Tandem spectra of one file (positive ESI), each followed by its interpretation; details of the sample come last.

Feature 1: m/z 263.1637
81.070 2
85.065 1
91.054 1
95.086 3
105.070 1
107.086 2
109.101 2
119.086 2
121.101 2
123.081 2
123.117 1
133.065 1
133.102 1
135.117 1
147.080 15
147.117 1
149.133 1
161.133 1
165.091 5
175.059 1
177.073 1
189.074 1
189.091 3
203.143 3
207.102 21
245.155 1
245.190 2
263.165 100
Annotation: Likely formula C16H22O3 ([M+H]+, ion C16H23O3+). Estimated probability 0.78. Observed at 4.3 min.
Assigned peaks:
- m/z 81.070 C6H9+ (loss of C10H14O3)
- m/z 95.086 C7H11+ (loss of C9H12O3)
- m/z 107.086 C8H11+ (loss of C8H12O3)
- m/z 109.101 C8H13+ (loss of C8H10O3)
- m/z 119.086 C9H11+ (loss of C7H12O3)
- m/z 121.101 C9H13+ (loss of C7H10O3)
- m/z 123.081 C8H11O+ (loss of C8H12O2)
- m/z 123.117 C9H15+ (loss of C7H8O3)
- m/z 135.117 C10H15+ (loss of C6H8O3)
- m/z 147.080 C10H11O+ (loss of C6H12O2)
- m/z 165.091 C10H13O2+ (loss of C6H10O)
- m/z 189.091 C12H13O2+ (loss of C4H10O)
- m/z 203.143 C14H19O+ (loss of C2H4O2)
- m/z 207.102 C12H15O3+ (loss of C4H8)
- m/z 263.165 C16H23O3+ precursor

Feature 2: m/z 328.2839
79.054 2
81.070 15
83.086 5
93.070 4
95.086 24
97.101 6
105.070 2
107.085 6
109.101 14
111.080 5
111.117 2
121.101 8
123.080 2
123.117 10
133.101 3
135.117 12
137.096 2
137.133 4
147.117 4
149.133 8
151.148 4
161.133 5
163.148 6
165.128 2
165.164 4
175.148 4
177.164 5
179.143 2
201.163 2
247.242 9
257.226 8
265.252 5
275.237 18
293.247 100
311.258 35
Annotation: Likely formula C19H34O3 ([M+NH4]+, ion C19H38NO3+). Estimated probability 0.97. Observed at 5.5 min.
Assigned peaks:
- m/z 81.070 C6H9+
- m/z 83.086 C6H11+
- m/z 95.086 C7H11+
- m/z 97.101 C7H13+
- m/z 107.085 C8H11+
- m/z 109.101 C8H13+
- m/z 111.080 C7H11O+
- m/z 121.101 C9H13+
- m/z 123.117 C9H15+
- m/z 135.117 C10H15+ (loss of C9H23NO3)
- m/z 147.117 C11H15+ (loss of C8H23NO3)
- m/z 149.133 C11H17+ (loss of C8H21NO3)
- m/z 151.148 C11H19+ (loss of C8H19NO3)
- m/z 161.133 C12H17+ (loss of C7H21NO3)
- m/z 163.148 C12H19+ (loss of C7H19NO3)
- m/z 175.148 C13H19+ (loss of C6H19NO3)
- m/z 177.164 C13H21+ (loss of C6H17NO3)
- m/z 247.242 C18H31+ (loss of CH7NO3)
- m/z 257.226 C19H29+ (loss of H9NO3)
- m/z 265.252 C18H33O+ (loss of CH5NO2)
- m/z 275.237 C19H31O+ (loss of 2 H2O + NH3)
- m/z 293.247 C19H33O2+ (loss of H2O + NH3)
- m/z 311.258 C19H35O3+ (loss of NH3)

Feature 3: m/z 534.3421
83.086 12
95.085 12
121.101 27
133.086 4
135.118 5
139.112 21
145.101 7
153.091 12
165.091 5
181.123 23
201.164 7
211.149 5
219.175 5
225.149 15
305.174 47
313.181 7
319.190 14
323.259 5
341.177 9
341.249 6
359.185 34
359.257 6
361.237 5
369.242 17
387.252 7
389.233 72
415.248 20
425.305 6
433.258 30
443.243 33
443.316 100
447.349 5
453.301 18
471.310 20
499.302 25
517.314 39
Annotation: Likely formula C30H44O7 ([M+NH4]+, ion C30H48NO7+). Estimated probability 0.96. Observed at 5.8 min.
Assigned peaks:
- m/z 83.086 C6H11+
- m/z 95.085 C7H11+
- m/z 121.101 C9H13+
- m/z 135.118 C10H15+
- m/z 139.112 C9H15O+
- m/z 145.101 C11H13+
- m/z 153.091 C9H13O2+
- m/z 165.091 C10H13O2+
- m/z 181.123 C11H17O2+
- m/z 201.164 C15H21+
- m/z 211.149 C16H19+
- m/z 219.175 C15H23O+
- m/z 225.149 C13H21O3+
- m/z 305.174 C18H25O4+
- m/z 313.181 C20H25O3+
- m/z 319.190 C19H27O4+
- m/z 323.259 C20H35O3+
- m/z 341.249 C23H33O2+ (loss of C7H15NO5)
- m/z 359.185 C21H27O5+ (loss of C9H21NO2)
- m/z 359.257 C23H35O3+ (loss of C7H13NO4)
- m/z 361.237 C22H33O4+ (loss of C8H15NO3)
- m/z 369.242 C24H33O3+ (loss of C6H15NO4)
- m/z 387.252 C24H35O4+ (loss of C6H13NO3)
- m/z 389.233 C23H33O5+ (loss of C7H15NO2)
- m/z 415.248 C25H35O5+ (loss of C5H13NO2)
- m/z 425.305 C28H41O3+ (loss of C2H7NO4)
- m/z 433.258 C25H37O6+ (loss of C5H11NO)
- m/z 443.316 C28H43O4+ (loss of C2H5NO3)
- m/z 447.349 C28H47O4+ (loss of C2HNO3)
- m/z 453.301 C29H41O4+ (loss of CH7NO3)
- m/z 471.310 C29H43O5+ (loss of CH5NO2)
- m/z 517.314 C30H45O7+ (loss of NH3)

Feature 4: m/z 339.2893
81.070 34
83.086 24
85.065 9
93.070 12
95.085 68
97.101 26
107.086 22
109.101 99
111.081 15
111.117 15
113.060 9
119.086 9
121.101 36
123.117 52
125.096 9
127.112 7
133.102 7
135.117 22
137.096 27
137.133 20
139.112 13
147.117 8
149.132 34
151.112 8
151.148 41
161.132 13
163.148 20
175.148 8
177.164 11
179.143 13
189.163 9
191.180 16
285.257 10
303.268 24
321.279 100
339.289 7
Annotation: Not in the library, but it fragments like FA 18:2 offset by +58.0419 = +C3H6O. So [M+H]+ of C21H38O3. The scaffold is a hypothesis. Observed at 5.8 min.
Assigned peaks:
- m/z 81.070 C6H9+
- m/z 83.086 C6H11+
- m/z 93.070 C7H9+
- m/z 95.085 C7H11+
- m/z 97.101 C7H13+
- m/z 107.086 C8H11+
- m/z 109.101 C8H13+
- m/z 111.081 C7H11O+
- m/z 111.117 C8H15+
- m/z 119.086 C9H11+
- m/z 121.101 C9H13+
- m/z 123.117 C9H15+
- m/z 125.096 C8H13O+
- m/z 133.102 C10H13+
- m/z 135.117 C10H15+
- m/z 137.096 C9H13O+
- m/z 137.133 C10H17+
- m/z 139.112 C9H15O+
- m/z 147.117 C11H15+ (loss of C10H24O3)
- m/z 149.132 C11H17+ (loss of C10H22O3)
- m/z 151.112 C10H15O+ (loss of C11H24O2)
- m/z 151.148 C11H19+ (loss of C10H20O3)
- m/z 161.132 C12H17+ (loss of C9H22O3)
- m/z 163.148 C12H19+ (loss of C9H20O3)
- m/z 175.148 C13H19+ (loss of C8H20O3)
- m/z 179.143 C12H19O+ (loss of C9H20O2)
- m/z 303.268 C21H35O+ (loss of 2 H2O)
- m/z 321.279 C21H37O2+ (loss of H2O)
- m/z 339.289 C21H39O3+ precursor

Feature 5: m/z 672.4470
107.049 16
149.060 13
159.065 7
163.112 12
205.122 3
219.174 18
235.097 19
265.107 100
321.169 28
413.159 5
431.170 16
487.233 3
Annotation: Likely formula C39H58O8 ([M+NH4]+, ion C39H62NO8+). Likely class: Benzene and substituted derivatives. Estimated probability 0.90. Observed at 6.7 min.
Assigned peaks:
- m/z 107.049 C7H7O+
- m/z 149.060 C9H9O2+
- m/z 159.065 C7H11O4+
- m/z 163.112 C11H15O+
- m/z 219.174 C15H23O+
- m/z 235.097 C13H15O4+
- m/z 265.107 C14H17O5+
- m/z 321.169 C18H25O5+
- m/z 431.170 C23H27O8+

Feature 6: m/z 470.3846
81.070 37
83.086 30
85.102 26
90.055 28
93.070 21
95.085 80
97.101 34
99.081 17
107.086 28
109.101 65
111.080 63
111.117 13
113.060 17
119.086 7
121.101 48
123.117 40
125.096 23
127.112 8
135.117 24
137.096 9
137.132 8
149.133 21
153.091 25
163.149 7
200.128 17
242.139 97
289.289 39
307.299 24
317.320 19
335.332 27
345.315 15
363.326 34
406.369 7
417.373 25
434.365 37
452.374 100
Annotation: C27H52NO5+ fits the precursor and fragments; [M+H]+ of C27H51NO5. Structure not assigned. Observed at 6.8 min.
Assigned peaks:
- m/z 81.070 C6H9+
- m/z 83.086 C6H11+
- m/z 85.102 C6H13+
- m/z 90.055 C3H8NO2+
- m/z 93.070 C7H9+
- m/z 95.085 C7H11+
- m/z 97.101 C7H13+
- m/z 99.081 C6H11O+
- m/z 107.086 C8H11+
- m/z 109.101 C8H13+
- m/z 111.080 C7H11O+
- m/z 111.117 C8H15+
- m/z 113.060 C6H9O2+
- m/z 119.086 C9H11+
- m/z 121.101 C9H13+
- m/z 123.117 C9H15+
- m/z 125.096 C8H13O+
- m/z 127.112 C8H15O+
- m/z 135.117 C10H15+
- m/z 137.096 C9H13O+
- m/z 137.132 C10H17+
- m/z 149.133 C11H17+
- m/z 153.091 C9H13O2+
- m/z 163.149 C12H19+
- m/z 200.128 C10H18NO3+
- m/z 242.139 C12H20NO4+
- m/z 289.289 C21H37+ (loss of C6H15NO5)
- m/z 307.299 C21H39O+ (loss of C6H13NO4)
- m/z 317.320 C23H41+ (loss of C4H11NO5)
- m/z 335.332 C23H43O+ (loss of C4H9NO4)
- m/z 345.315 C24H41O+ (loss of C3H11NO4)
- m/z 363.326 C24H43O2+ (loss of C3H9NO3)
- m/z 406.369 C26H48NO2+ (loss of CH2O2 + H2O)
- m/z 434.365 C27H48NO3+ (loss of 2 H2O)
- m/z 452.374 C27H50NO4+ (loss of H2O)

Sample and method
Source: Homo sapiens
MS platform: Q Exactive
Material: tooth powder
Extract: methanol-water (1:1)
Method: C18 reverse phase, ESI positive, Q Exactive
Clinical group: no disease reported
Dataset: phase2 1000 teeth
MassIVE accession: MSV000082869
